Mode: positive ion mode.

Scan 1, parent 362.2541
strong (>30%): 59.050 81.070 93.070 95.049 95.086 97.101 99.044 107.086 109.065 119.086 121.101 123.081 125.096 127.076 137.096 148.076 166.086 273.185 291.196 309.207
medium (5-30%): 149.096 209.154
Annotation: Composition C18H36NO6+; not identified further. tR 3.2 min.
Peaks: 59.050 C3H7O+; 81.070 C6H9+; 93.070 C7H9+; 95.049 C6H7O+; 95.086 C7H11+; 97.101 C7H13+; 99.044 C5H7O2+; 107.086 C8H11+; 109.065 C7H9O+; 119.086 C9H11+; 121.101 C9H13+; 123.081 C8H11O+; 125.096 C8H13O+; 127.076 C7H11O2+; 137.096 C9H13O+; 149.096 C10H13O+; 166.086 C9H12NO2+; 273.185 C18H25O2+ loss of H11NO4; 291.196 C18H27O3+ loss of H9NO3; 309.207 C18H29O4+ loss of 2 H2O + NH3

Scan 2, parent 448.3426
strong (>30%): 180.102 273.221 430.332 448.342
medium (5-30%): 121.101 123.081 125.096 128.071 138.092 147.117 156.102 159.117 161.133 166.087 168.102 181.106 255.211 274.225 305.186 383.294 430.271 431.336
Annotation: Composition C27H46NO4+; not identified further. Class: Steroids and steroid derivatives. tR 3.7 min.
Peaks: 121.101 C9H13+; 123.081 C8H11O+; 125.096 C8H13O+; 128.071 C6H10NO2+; 138.092 C8H12NO+; 147.117 C11H15+; 156.102 C8H14NO2+; 159.117 C12H15+; 161.133 C12H17+; 166.087 C9H12NO2+; 168.102 C9H14NO2+; 180.102 C10H14NO2+; 255.211 C19H27+; 273.221 C19H29O+; 383.294 C26H39O2+ loss of CH7NO2; 430.332 C27H44NO3+ loss of H2O; 448.342 C27H46NO4+ (precursor)

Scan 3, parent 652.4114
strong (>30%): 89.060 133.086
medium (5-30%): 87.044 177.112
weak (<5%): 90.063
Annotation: Level 3: C28H58O15 | [M+NH4]+ | HO-PEG14-OH or isomer | OCCOCCOCCOCCOCCOCCOCCOCCOCCOCCOCCOCCOCCOCCO. tR 2.8 min.
Peaks: 87.044 C4H7O2+; 89.060 C4H9O2+; 133.086 C6H13O3+; 177.112 C8H17O4+

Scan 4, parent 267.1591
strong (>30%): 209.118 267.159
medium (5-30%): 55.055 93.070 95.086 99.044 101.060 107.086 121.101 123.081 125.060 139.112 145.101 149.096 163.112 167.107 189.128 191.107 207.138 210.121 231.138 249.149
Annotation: Composition C15H23O4+; not identified further. tR 3.0 min.
Peaks: 55.055 C4H7+; 93.070 C7H9+; 95.086 C7H11+; 99.044 C5H7O2+; 101.060 C5H9O2+; 107.086 C8H11+; 121.101 C9H13+; 123.081 C8H11O+; 125.060 C7H9O2+; 139.112 C9H15O+; 145.101 C11H13+; 149.096 C10H13O+; 163.112 C11H15O+; 167.107 C10H15O2+; 189.128 C13H17O+ loss of C2H6O3; 191.107 C12H15O2+ loss of C3H8O2; 207.138 C13H19O2+ loss of C2H4O2; 209.118 C12H17O3+ loss of C3H6O; 231.138 C15H19O2+ loss of 2 H2O; 249.149 C15H21O3+ loss of H2O; 267.159 C15H23O4+ (precursor)

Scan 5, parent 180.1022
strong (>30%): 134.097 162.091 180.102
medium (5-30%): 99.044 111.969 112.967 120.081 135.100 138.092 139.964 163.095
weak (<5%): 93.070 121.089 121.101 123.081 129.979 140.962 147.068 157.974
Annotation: Composition C10H14NO2+; not identified further. May be an in-source fragment. tR 3.3 min.
Peaks: 93.070 C7H9+ loss of C3H5NO2; 99.044 C5H7O2+ loss of C5H7N; 120.081 C8H10N+ loss of C2H4O2; 121.101 C9H13+ loss of CHNO2; 123.081 C8H11O+ loss of C2H3NO; 134.097 C9H12N+ loss of CH2O2; 138.092 C8H12NO+ loss of C2H2O; 162.091 C10H12NO+ loss of H2O; 180.102 C10H14NO2+ (precursor)

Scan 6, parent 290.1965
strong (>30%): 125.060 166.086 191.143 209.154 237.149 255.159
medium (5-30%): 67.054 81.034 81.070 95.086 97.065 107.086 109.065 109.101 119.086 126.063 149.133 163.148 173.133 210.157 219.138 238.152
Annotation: C14H28NO5+; most likely C14H24O5 as [M+NH4]+. No structure assigned. tR 3.5 min.
Peaks: 67.054 C5H7+; 81.034 C5H5O+; 81.070 C6H9+; 95.086 C7H11+; 97.065 C6H9O+; 107.086 C8H11+; 109.065 C7H9O+; 109.101 C8H13+; 119.086 C9H11+; 125.060 C7H9O2+; 149.133 C11H17+; 163.148 C12H19+; 173.133 C13H17+; 191.143 C13H19O+ loss of CH9NO4; 209.154 C13H21O2+ loss of CH7NO3; 219.138 C14H19O2+ loss of H9NO3; 237.149 C14H21O3+ loss of 2 H2O + NH3; 255.159 C14H23O4+ loss of H2O + NH3

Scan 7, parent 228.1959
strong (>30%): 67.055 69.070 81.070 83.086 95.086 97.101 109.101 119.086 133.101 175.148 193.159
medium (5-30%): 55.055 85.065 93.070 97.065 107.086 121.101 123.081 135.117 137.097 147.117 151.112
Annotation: Composition C13H26NO2+; not identified further. Class: Fatty Acyls. tR 4.3 min.
Peaks: 55.055 C4H7+; 67.055 C5H7+; 69.070 C5H9+; 81.070 C6H9+; 83.086 C6H11+; 85.065 C5H9O+; 93.070 C7H9+; 95.086 C7H11+; 97.065 C6H9O+; 97.101 C7H13+; 107.086 C8H11+; 109.101 C8H13+; 119.086 C9H11+; 121.101 C9H13+; 123.081 C8H11O+; 133.101 C10H13+ loss of C3H13NO2; 135.117 C10H15+ loss of C3H11NO2; 147.117 C11H15+ loss of C2H11NO2; 151.112 C10H15O+ loss of C3H11NO; 175.148 C13H19+ loss of 2 H2O + NH3; 193.159 C13H21O+ loss of H2O + NH3

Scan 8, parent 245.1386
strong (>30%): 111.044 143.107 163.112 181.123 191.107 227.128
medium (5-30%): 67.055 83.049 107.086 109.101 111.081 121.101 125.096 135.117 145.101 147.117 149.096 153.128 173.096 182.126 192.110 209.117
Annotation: Composition C12H21O5+; not identified further. tR 3.3 min.
Peaks: 67.055 C5H7+; 83.049 C5H7O+; 107.086 C8H11+; 109.101 C8H13+; 111.044 C6H7O2+; 111.081 C7H11O+; 121.101 C9H13+; 125.096 C8H13O+; 135.117 C10H15+; 143.107 C8H15O2+; 145.101 C11H13+; 147.117 C11H15+ loss of CH6O5; 149.096 C10H13O+ loss of C2H8O4; 153.128 C10H17O+ loss of C2H4O4; 163.112 C11H15O+ loss of CH6O4; 173.096 C12H13O+ loss of H8O4; 181.123 C11H17O2+ loss of CH2O2 + H2O; 191.107 C12H15O2+ loss of 3 H2O; 209.117 C12H17O3+ loss of 2 H2O; 227.128 C12H19O4+ loss of H2O

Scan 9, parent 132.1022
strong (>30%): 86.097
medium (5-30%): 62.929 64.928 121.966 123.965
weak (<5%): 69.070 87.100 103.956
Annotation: C6H14NO2+; most likely C6H13NO2 as [M+H]+. No structure assigned. tR 4.4 min.
Candidates for C6H13NO2 [M+H]+, with the chance of each: 34% Leucine, CC(C)CC(N)C(=O)O; 13% Isoleucine, CCC(C)C(N)C(=O)O; 53% not listed
Peaks: 69.070 C5H9+ loss of CH5NO2; 86.097 C5H12N+ loss of CH2O2

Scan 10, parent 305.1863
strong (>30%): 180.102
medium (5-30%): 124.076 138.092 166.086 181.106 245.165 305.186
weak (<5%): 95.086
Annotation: Composition C17H25N2O3+; not identified further. tR 3.0 min.
Peaks: 95.086 C7H11+; 124.076 C7H10NO+; 138.092 C8H12NO+; 166.086 C9H12NO2+; 180.102 C10H14NO2+; 245.165 C15H21N2O+ loss of C2H4O2; 305.186 C17H25N2O3+ (precursor)

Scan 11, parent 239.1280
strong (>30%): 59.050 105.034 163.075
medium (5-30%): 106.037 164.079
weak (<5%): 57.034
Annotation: C13H19O4+; most likely C13H18O4 as [M+H]+. No structure assigned. Class: Benzene and substituted derivatives. tR 3.9 min.
Candidates for C13H18O4 [M+H]+, with the chance of each: 5% 1-(1-hydroxypropan-2-yloxy)propan-2-yl benzoate, CC(CO)OCC(C)OC(=O)c1ccccc1; 4% 3-(3-hydroxypropoxy)propyl benzoate, O=C(OCCCOCCCO)c1ccccc1; 3% 1-(2-hydroxypropoxy)propan-2-yl benzoate, CC(O)COCC(C)OC(=O)c1ccccc1; 88% not listed
Peaks: 57.034 C3H5O+; 59.050 C3H7O+; 105.034 C7H5O+; 163.075 C10H11O2+ loss of C3H8O2

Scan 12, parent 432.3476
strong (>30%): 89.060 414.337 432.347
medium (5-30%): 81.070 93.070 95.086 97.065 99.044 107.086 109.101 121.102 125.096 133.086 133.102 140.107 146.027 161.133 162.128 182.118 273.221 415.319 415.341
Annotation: Composition C27H46NO3+; not identified further. tR 3.9 min.
Peaks: 81.070 C6H9+; 93.070 C7H9+; 95.086 C7H11+; 97.065 C6H9O+; 99.044 C5H7O2+; 107.086 C8H11+; 109.101 C8H13+; 121.102 C9H13+; 125.096 C8H13O+; 133.102 C10H13+; 140.107 C8H14NO+; 161.133 C12H17+; 162.128 C11H16N+; 182.118 C10H16NO2+; 273.221 C19H29O+; 414.337 C27H44NO2+ loss of H2O; 432.347 C27H46NO3+ (precursor)

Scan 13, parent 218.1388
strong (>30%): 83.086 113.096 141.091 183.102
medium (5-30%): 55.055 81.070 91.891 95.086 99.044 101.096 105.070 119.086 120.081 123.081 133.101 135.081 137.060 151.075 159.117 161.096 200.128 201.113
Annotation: Composition C10H20NO4+; not identified further. tR 3.3 min.
Peaks: 55.055 C4H7+; 81.070 C6H9+; 83.086 C6H11+; 95.086 C7H11+; 99.044 C5H7O2+; 101.096 C6H13O+; 105.070 C8H9+; 113.096 C7H13O+; 119.086 C9H11+ loss of CH9NO4; 123.081 C8H11O+ loss of C2H9NO3; 135.081 C9H11O+ loss of CH9NO3; 137.060 C8H9O2+ loss of C2H11NO2; 141.091 C8H13O2+ loss of C2H7NO2; 151.075 C9H11O2+ loss of CH9NO2; 183.102 C10H15O3+ loss of H2O + NH3; 200.128 C10H18NO3+ loss of H2O; 201.113 C10H17O4+ loss of NH3

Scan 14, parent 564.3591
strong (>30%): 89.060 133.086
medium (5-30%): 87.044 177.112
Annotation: [M+NH4]+, C24H50O13, OCCOCCOCCOCCOCCOCCOCCOCCOCCOCCOCCOCCO, dodecaethylene glycol [level 2]. Compound class: Organic oxygen compounds / Organooxygen compounds. tR 2.7 min.
Peaks: 87.044 C4H7O2+; 89.060 C4H9O2+; 133.086 C6H13O3+; 177.112 C8H17O4+

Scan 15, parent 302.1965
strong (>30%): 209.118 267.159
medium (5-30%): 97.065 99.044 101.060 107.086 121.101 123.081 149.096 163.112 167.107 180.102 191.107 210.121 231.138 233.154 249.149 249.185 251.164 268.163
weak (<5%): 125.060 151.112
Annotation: C15H28NO5+; most likely C15H24O5 as [M+NH4]+. No structure assigned. tR 3.0 min.
Peaks: 97.065 C6H9O+; 99.044 C5H7O2+; 101.060 C5H9O2+; 107.086 C8H11+; 121.101 C9H13+; 123.081 C8H11O+; 125.060 C7H9O2+; 149.096 C10H13O+; 151.112 C10H15O+; 163.112 C11H15O+; 167.107 C10H15O2+; 191.107 C12H15O2+; 209.118 C12H17O3+ loss of C3H11NO2; 231.138 C15H19O2+ loss of H9NO3; 249.149 C15H21O3+ loss of 2 H2O + NH3; 267.159 C15H23O4+ loss of H2O + NH3

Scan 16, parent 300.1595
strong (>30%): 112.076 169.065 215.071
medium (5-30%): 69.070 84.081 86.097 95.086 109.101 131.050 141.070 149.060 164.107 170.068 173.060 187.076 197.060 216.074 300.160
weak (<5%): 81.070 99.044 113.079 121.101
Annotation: C18H22NO3+; most likely C18H21NO3 as [M+H]+. No structure assigned. tR 4.3 min.
Candidates for C18H21NO3 [M+H]+, with the chance of each: 45% O=C(C=CC=CC=Cc1ccc(O)c(O)c1)N1CCCCC1; 9% O=C(CC=CC=Cc1ccc2c(c1)OCO2)N1CCCCC1; 46% not listed
Peaks: 69.070 C5H9+; 81.070 C6H9+; 84.081 C5H10N+; 86.097 C5H12N+; 95.086 C7H11+; 99.044 C5H7O2+; 109.101 C8H13+; 112.076 C6H10NO+; 121.101 C9H13+; 131.050 C9H7O+; 141.070 C11H9+; 149.060 C9H9O2+; 164.107 C10H14NO+; 169.065 C12H9O+; 173.060 C11H9O2+; 187.076 C12H11O2+; 197.060 C13H9O2+; 215.071 C13H11O3+ loss of C5H11N; 300.160 C18H22NO3+ (precursor)

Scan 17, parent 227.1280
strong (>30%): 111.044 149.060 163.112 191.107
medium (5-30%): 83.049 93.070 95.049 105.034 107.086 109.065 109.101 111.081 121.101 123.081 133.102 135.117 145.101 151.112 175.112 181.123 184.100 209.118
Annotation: Composition C12H19O4+; not identified further. May be an in-source fragment. tR 3.3 min.
Peaks: 83.049 C5H7O+; 93.070 C7H9+; 95.049 C6H7O+; 105.034 C7H5O+; 107.086 C8H11+; 109.065 C7H9O+; 109.101 C8H13+; 111.044 C6H7O2+; 111.081 C7H11O+; 121.101 C9H13+; 123.081 C8H11O+; 133.102 C10H13+ loss of C2H6O4; 135.117 C10H15+ loss of C2H4O4; 145.101 C11H13+ loss of CH6O4; 149.060 C9H9O2+ loss of C3H10O2; 151.112 C10H15O+ loss of C2H4O3; 163.112 C11H15O+ loss of CH2O2 + H2O; 181.123 C11H17O2+ loss of CH2O2; 191.107 C12H15O2+ loss of 2 H2O; 209.118 C12H17O3+ loss of H2O

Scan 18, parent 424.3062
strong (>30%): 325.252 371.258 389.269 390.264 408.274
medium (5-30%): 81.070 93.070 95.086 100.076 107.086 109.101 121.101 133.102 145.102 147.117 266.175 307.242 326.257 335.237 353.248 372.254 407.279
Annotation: Tentative composition C24H42NO5+. tR 4.0 min.
Peaks: 81.070 C6H9+; 93.070 C7H9+; 95.086 C7H11+; 107.086 C8H11+; 109.101 C8H13+; 121.101 C9H13+; 133.102 C10H13+; 145.102 C11H13+; 147.117 C11H15+; 266.175 C15H24NO3+; 307.242 C23H31+; 325.252 C23H33O+ loss of CH9NO4; 335.237 C24H31O+ loss of H11NO4; 353.248 C24H33O2+ loss of H9NO3; 371.258 C24H35O3+ loss of 2 H2O + NH3; 372.254 C23H34NO3+ loss of CH8O2; 389.269 C24H37O4+ loss of H2O + NH3; 390.264 C23H36NO4+ loss of CH6O; 407.279 C24H39O5+ loss of NH3; 408.274 C23H38NO5+ loss of CH4

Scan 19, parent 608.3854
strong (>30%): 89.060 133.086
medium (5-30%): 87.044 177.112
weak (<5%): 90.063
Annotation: C26H54O14, [M+NH4]+: HO-PEG13-OH or an isomer (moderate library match). OCCOCCOCCOCCOCCOCCOCCOCCOCCOCCOCCOCCOCCO. tR 3.0 min.
Peaks: 87.044 C4H7O2+; 89.060 C4H9O2+; 133.086 C6H13O3+; 177.112 C8H17O4+

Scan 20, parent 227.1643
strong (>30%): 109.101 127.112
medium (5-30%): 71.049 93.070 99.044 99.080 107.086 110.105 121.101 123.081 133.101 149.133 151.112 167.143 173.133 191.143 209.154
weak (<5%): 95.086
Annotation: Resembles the [M+H]+ spectrum of 6-[(2Z)-pent-2-en-1-yl]oxan-2-one (CCC=CCC1CCCC(=O)O1, m/z 169.1223); the precursor differs by +C3H6O. Likely C13H22O3, observed as [M+H]+. The link is tentative. tR 2.9 min.
Peaks: 71.049 C4H7O+; 93.070 C7H9+; 95.086 C7H11+; 99.044 C5H7O2+; 107.086 C8H11+; 109.101 C8H13+; 123.081 C8H11O+; 127.112 C8H15O+; 133.101 C10H13+ loss of C3H10O3; 151.112 C10H15O+ loss of C3H8O2; 167.143 C11H19O+ loss of C2H4O2; 191.143 C13H19O+ loss of 2 H2O; 209.154 C13H21O2+ loss of H2O

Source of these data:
Species: Homo sapiens
MS platform: Q Exactive
Study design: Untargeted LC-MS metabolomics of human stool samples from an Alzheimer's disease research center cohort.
Material: stool
Study: U19 Stanford ADRC Samples
Keywords: metabolomics, stool samples
Accession: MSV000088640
